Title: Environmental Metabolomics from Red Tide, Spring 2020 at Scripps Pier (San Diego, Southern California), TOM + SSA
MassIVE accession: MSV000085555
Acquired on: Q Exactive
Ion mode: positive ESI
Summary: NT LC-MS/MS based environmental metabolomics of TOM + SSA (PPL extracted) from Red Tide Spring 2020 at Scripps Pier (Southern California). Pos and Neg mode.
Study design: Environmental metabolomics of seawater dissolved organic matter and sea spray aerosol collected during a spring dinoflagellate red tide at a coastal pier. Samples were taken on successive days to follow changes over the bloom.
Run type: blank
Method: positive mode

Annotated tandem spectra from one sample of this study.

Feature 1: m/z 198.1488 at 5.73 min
79.055; I=14 = C6H7+ / 81.070; I=18 = C6H9+ / 83.050; I=7 = C5H7O+ / 91.055; I=15 = C7H7+ / 93.070; I=27 = C7H9+ / 95.086; I=17 = C7H11+ / 97.065; I=24 = C6H9O+ / 100.076; I=11 = C5H10NO+ (loss of C6H10O) / 107.086; I=30 = C8H11+ (loss of C3H9NO2) / 109.102; I=11 = C8H13+ (loss of C3H7NO2) / 111.081; I=9 = C7H11O+ (loss of C4H9NO) / 111.117; I=10 = C8H15+ (loss of C3H5NO2) / 114.092; I=8 = C6H12NO+ (loss of C5H8O) / 121.102; I=8 = C9H13+ (loss of C2H7NO2) / 135.117; I=90 = C10H15+ (loss of CH5NO2) / 152.143; I=79 = C10H18N+ (loss of CH2O2) / 153.127; I=35 = C10H17O+ (loss of CH3NO) / 163.112; I=11 = C11H15O+ (loss of H2O + NH3) / 170.126; I=12 / 170.154; I=17 = C10H20NO+ (loss of CO) / 180.138; I=20 / 198.149; I=100 = C11H20NO2+ precursor
What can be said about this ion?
The ion is C11H20NO2+. Confidence 1.00.

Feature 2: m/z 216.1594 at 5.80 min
79.055; I=3 = C6H7+ / 81.071; I=4 = C6H9+ / 93.070; I=5 = C7H9+ / 95.086; I=4 = C7H11+ / 97.065; I=6 = C6H9O+ / 100.076; I=2 = C5H10NO+ / 107.086; I=8 = C8H11+ / 111.081; I=3 = C7H11O+ / 121.101; I=5 / 135.117; I=28 = C10H15+ (loss of CH7NO3) / 145.101; I=3 / 152.116; I=2 / 152.143; I=24 = C10H18N+ (loss of CH2O2 + H2O) / 153.127; I=16 = C10H17O+ (loss of CH5NO2) / 163.112; I=7 = C11H15O+ (loss of 2 H2O + NH3) / 170.126; I=4 / 170.154; I=7 = C10H20NO+ (loss of CH2O2) / 180.112; I=2 / 180.138; I=12 = C11H18NO+ (loss of 2 H2O) / 181.122; I=9 = C11H17O2+ (loss of H2O + NH3) / 198.149; I=100 = C11H20NO2+ (loss of H2O) / 199.133; I=5 = C11H19O3+ (loss of NH3)
Identity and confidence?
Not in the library, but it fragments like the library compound (CCCC(C)CC(CN)CC(=O)O) offset by +27.9949 = +CO. Likely C11H21NO3, observed as [M+H]+. The link is tentative.

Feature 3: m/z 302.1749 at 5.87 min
95.050; I=1 / 107.049; I=9 = C7H7O+ / 133.065; I=1 / 135.080; I=100 = C9H11O+ / 168.102; I=2 / 241.122; I=2 / 255.138; I=2 / 267.138; I=12 / 302.175; I=60 = C18H24NO3+ precursor
What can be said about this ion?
The ion is C18H24NO3+. Class: Benzene and substituted derivatives. Confidence 1.00.

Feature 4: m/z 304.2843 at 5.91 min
75.064; I=1 / 83.086; I=2 = C6H11+ / 88.076; I=7 = C4H10NO+ / 97.065; I=1 = C6H9O+ / 97.102; I=2 = C7H13+ / 106.087; I=18 = C4H12NO2+ / 107.050; I=1 / 118.086; I=1 / 123.080; I=1 / 135.081; I=6 / 136.084; I=7 / 137.087; I=4 / 269.144; I=2 / 286.274; I=10 = C17H36NO2+ (loss of H2O) / 304.285; I=100 = C17H38NO3+ precursor
Best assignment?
The ion is C17H38NO3+. Confidence 0.99.

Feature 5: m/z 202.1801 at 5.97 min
79.055; I=5 = C6H7+ / 81.071; I=20 = C6H9+ / 83.086; I=44 = C6H11+ / 86.061; I=5 = C4H8NO+ / 93.070; I=24 = C7H9+ / 95.086; I=15 = C7H11+ / 97.065; I=22 = C6H9O+ / 97.102; I=10 = C7H13+ / 100.076; I=8 = C5H10NO+ / 107.086; I=27 = C8H11+ (loss of C3H13NO2) / 109.101; I=15 = C8H13+ (loss of C3H11NO2) / 111.081; I=18 = C7H11O+ (loss of C4H13NO) / 114.092; I=8 = C6H12NO+ (loss of C5H12O) / 121.101; I=22 = C9H13+ (loss of C2H11NO2) / 123.117; I=6 = C9H15+ (loss of C2H9NO2) / 128.951; I=8 / 142.159; I=6 = C9H20N+ (loss of C2H4O2) / 149.133; I=100 = C11H17+ (loss of 2 H2O + NH3) / 167.107; I=6 / 167.143; I=52 = C11H19O+ (loss of H2O + NH3) / 184.170; I=20 = C11H22NO+ (loss of H2O) / 202.181; I=12 = C11H24NO2+ precursor
Best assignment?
The ion is C11H24NO2+. Confidence 1.00.

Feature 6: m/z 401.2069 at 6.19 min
100.040; I=3 = C4H6NO2+ / 107.049; I=1 / 117.070; I=1 / 133.065; I=1 / 135.081; I=17 = C9H11O+ / 145.065; I=2 / 145.101; I=2 / 147.080; I=4 = C10H11O+ / 155.085; I=2 / 161.096; I=13 = C11H13O+ / 173.096; I=28 = C12H13O+ / 190.123; I=1 / 191.107; I=1 / 208.133; I=1 / 234.112; I=56 = C13H16NO3+ / 383.197; I=1 / 401.207; I=100 = C22H29N2O5+ precursor
Identity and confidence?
Likely formula C22H28N2O5 ([M+H]+, ion C22H29N2O5+). Confidence 0.88.
Ranked candidates for C22H28N2O5 [M+H]+: CC(Cc1ccc(OCC2CNC(=O)O2)cc1)NCC(O)COc1ccccc1 (in silico) (0.20); something else (0.80)

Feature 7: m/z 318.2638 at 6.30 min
88.076; I=6 = C4H10NO+ / 95.086; I=4 = C7H11+ / 97.065; I=13 = C6H9O+ / 99.045; I=6 = C5H7O2+ / 101.060; I=6 = C5H9O2+ / 102.092; I=3 = C5H12NO+ / 106.087; I=3 = C4H12NO2+ / 109.065; I=4 = C7H9O+ / 109.101; I=3 = C8H13+ / 111.081; I=4 = C7H11O+ / 113.060; I=7 = C6H9O2+ / 115.076; I=7 = C6H11O2+ / 123.081; I=5 = C8H11O+ / 125.060; I=2 = C7H9O2+ / 137.096; I=5 = C9H13O+ / 139.076; I=2 = C8H11O2+ / 155.107; I=2 = C9H15O2+ / 165.091; I=2 = C10H13O2+ / 169.086; I=4 = C9H13O3+ / 195.138; I=2 / 300.253; I=22 = C17H34NO3+ (loss of H2O) / 318.264; I=100 = C17H36NO4+ precursor
Best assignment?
Tentative composition C17H36NO4+. Confidence 0.82.

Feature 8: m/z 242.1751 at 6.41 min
81.071; I=18 = C6H9+ / 83.086; I=7 = C6H11+ / 93.071; I=7 = C7H9+ / 95.086; I=30 = C7H11+ / 97.065; I=9 = C6H9O+ / 105.070; I=13 = C8H9+ / 107.086; I=7 = C8H11+ / 111.081; I=7 = C7H11O+ / 119.086; I=24 = C9H11+ / 121.102; I=9 = C9H13+ / 123.081; I=15 = C8H11O+ / 133.101; I=18 = C10H13+ / 135.117; I=11 = C10H15+ / 137.133; I=14 = C10H17+ / 147.117; I=10 = C11H15+ (loss of C2H9NO3) / 161.133; I=100 = C12H17+ (loss of CH7NO3) / 171.117; I=24 = C13H15+ (loss of H9NO3) / 179.143; I=61 = C12H19O+ (loss of CH5NO2) / 189.127; I=37 = C13H17O+ (loss of 2 H2O + NH3) / 207.138; I=32 = C13H19O2+ (loss of H2O + NH3) / 225.148; I=33 = C13H21O3+ (loss of NH3) / 242.175; I=35 = C13H24NO3+ precursor
Annotation?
The ion is C13H24NO3+. Confidence 0.99.

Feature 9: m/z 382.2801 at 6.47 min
75.045; I=2 / 87.081; I=1 / 97.065; I=22 = C6H9O+ / 115.076; I=100 = C6H11O2+ / 117.091; I=14 = C6H13O2+ / 138.103; I=1 / 155.106; I=2 / 173.117; I=5 = C9H17O3+ / 175.133; I=5 = C9H19O3+ / 191.128; I=3 / 231.160; I=3 / 233.176; I=1
What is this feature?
Likely formula C18H36O7 ([M+NH4]+, ion C18H40NO7+). Class: Organooxygen compounds. Confidence 0.99.
Ranked candidates for C18H36O7 [M+NH4]+: CC(O)COC(C)COC(C)COC(C)COC(C)COCC1CO1 (in silico) (0.07); CC(O)COC(C)COCC(C)OCC(C)OCC1COC(C)(C)O1 (0.04); CC(=O)COCC(C)OCC(C)OCC(C)OCC(C)OCC(C)O (in silico) (0.03); something else (0.86)

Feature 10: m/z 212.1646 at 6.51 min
79.055; I=9 = C6H7+ / 81.070; I=27 = C6H9+ / 83.086; I=29 = C6H11+ / 88.953; I=16 / 93.070; I=30 = C7H9+ / 95.086; I=11 = C7H11+ / 97.065; I=13 = C6H9O+ / 97.102; I=7 = C7H13+ / 100.076; I=8 = C5H10NO+ / 107.086; I=24 = C8H11+ / 109.102; I=9 = C8H13+ / 111.081; I=11 = C7H11O+ / 114.092; I=7 = C6H12NO+ (loss of C6H10O) / 121.101; I=18 = C9H13+ (loss of C3H9NO2) / 147.990; I=6 / 149.133; I=62 = C11H17+ (loss of CH5NO2) / 159.117; I=11 = C12H15+ (loss of 2 H2O + NH3) / 166.159; I=92 = C11H20N+ (loss of CH2O2) / 167.143; I=22 = C11H19O+ (loss of CH3NO) / 184.170; I=11 = C11H22NO+ (loss of CO) / 194.154; I=20 = C12H20NO+ (loss of H2O) / 212.164; I=100 = C12H22NO2+ precursor
What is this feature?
The ion is C12H22NO2+. Confidence 1.00.

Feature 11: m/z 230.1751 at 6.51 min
81.071; I=7 = C6H9+ / 83.086; I=9 = C6H11+ / 93.070; I=6 = C7H9+ / 95.086; I=4 = C7H11+ / 97.065; I=3 / 107.086; I=6 = C8H11+ / 109.102; I=3 / 111.081; I=4 / 114.092; I=2 / 121.101; I=4 = C9H13+ / 135.117; I=2 / 149.133; I=23 = C11H17+ (loss of CH7NO3) / 159.117; I=3 / 166.159; I=31 = C11H20N+ (loss of CH2O2 + H2O) / 167.143; I=10 = C11H19O+ (loss of CH5NO2) / 177.127; I=3 / 184.170; I=7 = C11H22NO+ (loss of CH2O2) / 194.154; I=12 = C12H20NO+ (loss of 2 H2O) / 195.138; I=3 / 212.165; I=100 = C12H22NO2+ (loss of H2O) / 212.237; I=3 / 213.149; I=2
What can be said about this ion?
Likely formula C12H23NO3 ([M+H]+, ion C12H24NO3+). Class: Fatty Acyls. Confidence 0.98.
Ranked candidates for C12H23NO3 [M+H]+: 12-amino-12-oxododecanoic acid, NC(=O)CCCCCCCCCCC(=O)O (in silico) (0.21); something else (0.79)

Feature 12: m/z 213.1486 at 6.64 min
81.071; I=5 = C6H9+ / 83.086; I=10 = C6H11+ / 85.065; I=9 = C5H9O+ / 88.076; I=9 / 93.070; I=12 = C7H9+ / 95.086; I=10 = C7H11+ / 107.086; I=18 = C8H11+ / 109.102; I=32 = C8H13+ / 111.081; I=20 = C7H11O+ / 119.086; I=20 = C9H11+ (loss of C3H10O3) / 121.101; I=66 = C9H13+ (loss of C3H8O3) / 135.117; I=18 = C10H15+ (loss of C2H6O3) / 137.096; I=100 = C9H13O+ (loss of C3H8O2) / 139.075; I=7 = C8H11O2+ (loss of C4H10O) / 149.133; I=52 = C11H17+ (loss of CH2O2 + H2O) / 153.091; I=5 = C9H13O2+ (loss of C3H8O) / 153.127; I=8 = C10H17O+ (loss of C2H4O2) / 155.107; I=6 = C9H15O2+ (loss of C3H6O) / 159.117; I=11 = C12H15+ (loss of 3 H2O) / 167.143; I=6 = C11H19O+ (loss of CH2O2) / 177.127; I=54 = C12H17O+ (loss of 2 H2O) / 195.138; I=57 = C12H19O2+ (loss of H2O)
What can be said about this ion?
Likely formula C12H20O3 ([M+H]+, ion C12H21O3+). Confidence 0.94.

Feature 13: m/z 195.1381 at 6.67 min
85.065; I=9 = C5H9O+ / 89.060; I=6 / 93.070; I=16 = C7H9+ / 95.086; I=5 = C7H11+ / 107.086; I=17 = C8H11+ (loss of C4H8O2) / 109.102; I=12 = C8H13+ (loss of C4H6O2) / 111.081; I=23 = C7H11O+ (loss of C5H8O) / 119.086; I=18 = C9H11+ (loss of C3H8O2) / 121.101; I=68 = C9H13+ (loss of C3H6O2) / 135.081; I=5 = C9H11O+ (loss of C3H8O) / 135.117; I=16 = C10H15+ (loss of C2H4O2) / 137.096; I=100 = C9H13O+ (loss of C3H6O) / 138.066; I=7 / 149.096; I=6 = C10H13O+ (loss of C2H6O) / 149.133; I=22 = C11H17+ (loss of CH2O2) / 152.083; I=14 = C9H12O2+• / 153.091; I=55 = C9H13O2+ (loss of C3H6) / 153.127; I=4 = C10H17O+ (loss of C2H2O) / 159.117; I=9 = C12H15+ (loss of 2 H2O) / 177.091; I=7 / 177.128; I=31 = C12H17O+ (loss of H2O) / 195.138; I=35 = C12H19O2+ precursor
Which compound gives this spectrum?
The ion is C12H19O2+. Confidence 1.00.

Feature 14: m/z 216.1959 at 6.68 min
79.055; I=6 = C6H7+ / 81.071; I=34 = C6H9+ / 83.086; I=48 = C6H11+ / 85.065; I=5 = C5H9O+ / 93.070; I=16 = C7H9+ / 95.086; I=21 = C7H11+ / 97.065; I=17 = C6H9O+ / 97.102; I=38 = C7H13+ / 100.076; I=7 = C5H10NO+ / 107.086; I=33 = C8H11+ / 109.102; I=11 = C8H13+ / 111.081; I=18 = C7H11O+ / 114.092; I=7 = C6H12NO+ / 121.101; I=26 = C9H13+ (loss of C3H13NO2) / 123.117; I=8 = C9H15+ (loss of C3H11NO2) / 125.096; I=15 / 135.117; I=10 = C10H15+ (loss of C2H11NO2) / 139.112; I=8 = C9H15O+ (loss of C3H11NO) / 163.148; I=100 = C12H19+ (loss of 2 H2O + NH3) / 181.159; I=50 = C12H21O+ (loss of H2O + NH3) / 198.185; I=23 = C12H24NO+ (loss of H2O) / 216.195; I=10 = C12H26NO2+ precursor
Which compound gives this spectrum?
The ion is C12H26NO2+. Confidence 1.00.

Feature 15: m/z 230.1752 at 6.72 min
83.086; I=2 / 85.065; I=3 / 93.070; I=2 / 95.086; I=2 / 107.086; I=3 / 109.102; I=6 = C8H13+ / 111.081; I=5 = C7H11O+ / 119.086; I=8 = C9H11+ / 121.101; I=27 = C9H13+ / 125.133; I=1 / 135.117; I=6 = C10H15+ (loss of C2H9NO3) / 137.096; I=34 = C9H13O+ (loss of C3H11NO2) / 139.075; I=1 / 149.133; I=23 = C11H17+ (loss of CH7NO3) / 153.127; I=4 = C10H17O+ (loss of C2H7NO2) / 155.107; I=3 / 159.117; I=4 = C12H15+ (loss of H9NO3) / 167.143; I=3 / 177.127; I=38 = C12H17O+ (loss of 2 H2O + NH3) / 195.138; I=100 = C12H19O2+ (loss of H2O + NH3) / 212.165; I=2 / 213.148; I=12 = C12H21O3+ (loss of NH3)
Which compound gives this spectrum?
Likely formula C12H20O3 ([M+NH4]+, ion C12H24NO3+). Class: Lactones. Confidence 0.97.

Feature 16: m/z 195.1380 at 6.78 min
85.065; I=9 = C5H9O+ / 89.060; I=10 / 93.070; I=17 = C7H9+ / 95.050; I=6 = C6H7O+ / 107.086; I=22 = C8H11+ (loss of C4H8O2) / 109.065; I=7 = C7H9O+ (loss of C5H10O) / 109.102; I=14 = C8H13+ (loss of C4H6O2) / 111.081; I=18 = C7H11O+ (loss of C5H8O) / 119.086; I=19 = C9H11+ (loss of C3H8O2) / 121.101; I=68 = C9H13+ (loss of C3H6O2) / 135.080; I=8 = C9H11O+ (loss of C3H8O) / 135.117; I=18 = C10H15+ (loss of C2H4O2) / 137.096; I=100 = C9H13O+ (loss of C3H6O) / 138.066; I=10 / 149.096; I=7 = C10H13O+ (loss of C2H6O) / 149.133; I=24 = C11H17+ (loss of CH2O2) / 153.091; I=15 = C9H13O2+ (loss of C3H6) / 159.117; I=10 = C12H15+ (loss of 2 H2O) / 163.039; I=6 / 177.092; I=7 / 177.127; I=34 = C12H17O+ (loss of H2O) / 195.138; I=40 = C12H19O2+ precursor
What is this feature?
The ion is C12H19O2+. Confidence 1.00.

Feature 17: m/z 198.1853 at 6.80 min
81.071; I=31 = C6H9+ / 83.086; I=68 = C6H11+ / 91.055; I=100 = C7H7+ / 93.070; I=19 = C7H9+ / 95.086; I=24 = C7H11+ / 97.065; I=29 = C6H9O+ / 97.102; I=42 = C7H13+ / 100.076; I=23 = C5H10NO+ (loss of C7H14) / 107.086; I=27 = C8H11+ (loss of C4H13NO) / 109.102; I=14 = C8H13+ (loss of C4H11NO) / 111.081; I=23 = C7H11O+ (loss of C5H13N) / 114.092; I=18 = C6H12NO+ (loss of C6H12) / 115.965; I=13 / 121.102; I=24 = C9H13+ (loss of C3H11NO) / 123.117; I=12 = C9H15+ (loss of C3H9NO) / 126.956; I=16 / 128.107; I=13 = C7H14NO+ (loss of C5H10) / 135.117; I=15 = C10H15+ (loss of C2H9NO) / 138.100; I=13 / 163.148; I=90 = C12H19+ (loss of H2O + NH3) / 181.158; I=48 = C12H21O+ (loss of NH3) / 198.185; I=96 = C12H24NO+ precursor
What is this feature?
The ion is C12H24NO+. Confidence 1.00.

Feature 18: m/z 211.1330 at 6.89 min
80.948; I=6 / 81.070; I=9 = C6H9+ / 93.070; I=5 = C7H9+ / 95.086; I=7 = C7H11+ / 97.065; I=5 = C6H9O+ / 105.070; I=6 = C8H9+ / 107.086; I=14 = C8H11+ / 109.065; I=7 = C7H9O+ / 109.102; I=9 = C8H13+ / 119.086; I=17 = C9H11+ (loss of C3H8O3) / 121.101; I=9 = C9H13+ (loss of C3H6O3) / 123.081; I=15 = C8H11O+ (loss of C4H8O2) / 123.117; I=19 = C9H15+ (loss of C3H4O3) / 133.101; I=10 = C10H13+ (loss of C2H6O3) / 137.096; I=5 = C9H13O+ (loss of C3H6O2) / 147.117; I=40 = C11H15+ (loss of CH2O2 + H2O) / 151.112; I=100 = C10H15O+ (loss of C2H4O2) / 157.101; I=5 = C12H13+ (loss of 3 H2O) / 165.127; I=12 = C11H17O+ (loss of CH2O2) / 175.112; I=16 = C12H15O+ (loss of 2 H2O) / 193.122; I=22 = C12H17O2+ (loss of H2O) / 211.132; I=12 = C12H19O3+ precursor
Identity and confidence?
Likely formula C12H18O3 ([M+H]+, ion C12H19O3+). Confidence 0.86.

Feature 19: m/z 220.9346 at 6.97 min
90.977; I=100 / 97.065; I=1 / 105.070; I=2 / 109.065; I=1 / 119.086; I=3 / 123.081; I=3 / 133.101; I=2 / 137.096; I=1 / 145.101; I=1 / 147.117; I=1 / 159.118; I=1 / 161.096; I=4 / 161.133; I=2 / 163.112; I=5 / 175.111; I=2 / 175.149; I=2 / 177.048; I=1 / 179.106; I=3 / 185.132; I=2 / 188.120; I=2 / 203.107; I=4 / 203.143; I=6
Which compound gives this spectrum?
Unassigned.

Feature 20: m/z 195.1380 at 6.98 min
89.060; I=47 / 93.070; I=46 = C7H9+ / 95.050; I=36 = C6H7O+ / 95.086; I=24 = C7H11+ / 99.045; I=81 = C5H7O2+ (loss of C7H12) / 107.086; I=46 = C8H11+ (loss of C4H8O2) / 109.065; I=41 = C7H9O+ (loss of C5H10O) / 111.081; I=43 = C7H11O+ (loss of C5H8O) / 119.086; I=41 = C9H11+ (loss of C3H8O2) / 121.102; I=71 = C9H13+ (loss of C3H6O2) / 123.081; I=42 = C8H11O+ (loss of C4H8O) / 135.081; I=46 = C9H11O+ (loss of C3H8O) / 135.117; I=50 = C10H15+ (loss of C2H4O2) / 137.096; I=75 = C9H13O+ (loss of C3H6O) / 138.066; I=57 / 149.096; I=38 = C10H13O+ (loss of C2H6O) / 149.132; I=27 = C11H17+ (loss of CH2O2) / 153.091; I=47 = C9H13O2+ (loss of C3H6) / 159.117; I=43 = C12H15+ (loss of 2 H2O) / 177.091; I=32 / 177.127; I=76 = C12H17O+ (loss of H2O) / 195.138; I=100 = C12H19O2+ precursor
What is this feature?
The ion is C12H19O2+. Confidence 1.00.

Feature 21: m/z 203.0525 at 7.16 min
84.960; I=1 / 94.042; I=1 / 97.011; I=3 = C5H5S+ / 109.011; I=5 = C6H5S+ (loss of C6H6O) / 110.019; I=1 / 125.006; I=27 = C6H5OS+ from *S(=O)c1ccccc1 / 143.997; I=1 / 155.086; I=1 = C12H11+ (loss of OS) / 157.101; I=1 / 161.096; I=1 / 162.007; I=1 / 184.034; I=1 / 185.042; I=4 = C12H9S+ (loss of H2O) / 186.050; I=41 = C12H10S+• / 203.052; I=100 = C12H11OS+ precursor
Identity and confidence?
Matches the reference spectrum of Diphenylsulfoxide. Formula C12H10OS, ion [M+H]+, structure O=S(c1ccccc1)c1ccccc1. (Benzene and substituted derivatives)

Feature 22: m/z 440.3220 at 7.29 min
81.071; I=1 / 87.081; I=2 / 90.977; I=6 / 97.065; I=23 = C6H9O+ / 99.081; I=2 / 101.097; I=2 / 108.904; I=1 / 113.060; I=1 / 115.076; I=100 = C6H11O2+ / 117.091; I=37 = C6H13O2+ / 158.964; I=4 / 173.118; I=6 = C9H17O3+ / 175.133; I=14 = C9H19O3+ / 180.992; I=1 / 231.159; I=6 = C12H23O4+ / 233.175; I=4 / 347.241; I=2 / 379.981; I=1
Identity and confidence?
Likely formula C21H42O8 ([M+NH4]+, ion C21H46NO8+). Class: Organooxygen compounds. Confidence 0.98.
Ranked candidates for C21H42O8 [M+NH4]+: CC(O)COC(C)COC(C)COC(C)COC(C)COC(C)COCC1CO1 (in silico) (0.13); something else (0.87)

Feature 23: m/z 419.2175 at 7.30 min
100.040; I=2 / 107.050; I=1 / 135.081; I=23 = C9H11O+ / 145.101; I=1 / 147.081; I=3 / 155.086; I=1 / 161.096; I=5 = C11H13O+ / 173.096; I=16 = C12H13O+ / 209.117; I=25 = C12H17O3+ / 234.113; I=100 = C13H16NO3+ / 402.191; I=2
Best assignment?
Likely formula C22H27NO6 ([M+NH4]+, ion C22H31N2O6+). Class: Benzene and substituted derivatives. Confidence 0.99.
Ranked candidates for C22H27NO6 [M+NH4]+: CC(C)(c1ccc(OCC(O)CO)cc1)c1ccc(OCC2CNC(=O)O2)cc1 (in silico) (0.19); something else (0.81)

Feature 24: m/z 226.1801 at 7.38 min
79.055; I=5 = C6H7+ / 81.070; I=23 = C6H9+ / 83.086; I=19 = C6H11+ / 93.070; I=10 = C7H9+ / 95.086; I=20 = C7H11+ / 97.065; I=5 = C6H9O+ / 97.102; I=13 = C7H13+ / 100.076; I=5 = C5H10NO+ / 107.086; I=17 = C8H11+ / 111.081; I=7 = C7H11O+ / 121.101; I=16 = C9H13+ / 124.112; I=8 = C8H14N+ / 135.117; I=5 = C10H15+ (loss of C3H9NO2) / 138.128; I=5 = C9H16N+ (loss of C4H8O2) / 162.007; I=8 / 163.148; I=32 = C12H19+ (loss of CH5NO2) / 173.133; I=9 = C13H17+ (loss of 2 H2O + NH3) / 180.175; I=73 = C12H22N+ (loss of CH2O2) / 181.159; I=11 = C12H21O+ (loss of CH3NO) / 198.185; I=10 / 208.170; I=16 = C13H22NO+ (loss of H2O) / 226.180; I=100 = C13H24NO2+ precursor
Annotation?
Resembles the [M+H-H2O]+ spectrum of Brassylic acid (O=C(O)CCCCCCCCCCCC(=O)O, m/z 227.1642); the precursor differs by +HN -O. That gives C13H24NO2+. Treat the relationship as a lead only.

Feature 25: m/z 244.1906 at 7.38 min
81.070; I=8 = C6H9+ / 83.086; I=6 = C6H11+ / 93.070; I=3 / 95.086; I=7 = C7H11+ / 97.065; I=2 / 97.102; I=4 = C7H13+ / 107.086; I=5 = C8H11+ / 109.101; I=2 / 111.081; I=2 / 121.101; I=5 = C9H13+ / 124.112; I=2 / 125.096; I=2 / 138.128; I=2 / 163.148; I=15 = C12H19+ (loss of CH7NO3) / 173.133; I=4 = C13H17+ (loss of H9NO3) / 180.175; I=30 = C12H22N+ (loss of CH2O2 + H2O) / 181.159; I=6 = C12H21O+ (loss of CH5NO2) / 190.159; I=2 / 198.185; I=5 = C12H24NO+ (loss of CH2O2) / 208.170; I=12 = C13H22NO+ (loss of 2 H2O) / 226.180; I=100 = C13H24NO2+ (loss of H2O) / 227.164; I=2
Which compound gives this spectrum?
Likely formula C13H25NO3 ([M+H]+, ion C13H26NO3+). Class: Fatty Acyls. Confidence 0.99.
Ranked candidates for C13H25NO3 [M+H]+: 13-amino-13-oxotridecanoic acid, NC(=O)CCCCCCCCCCCC(=O)O (in silico) (0.21); something else (0.79)
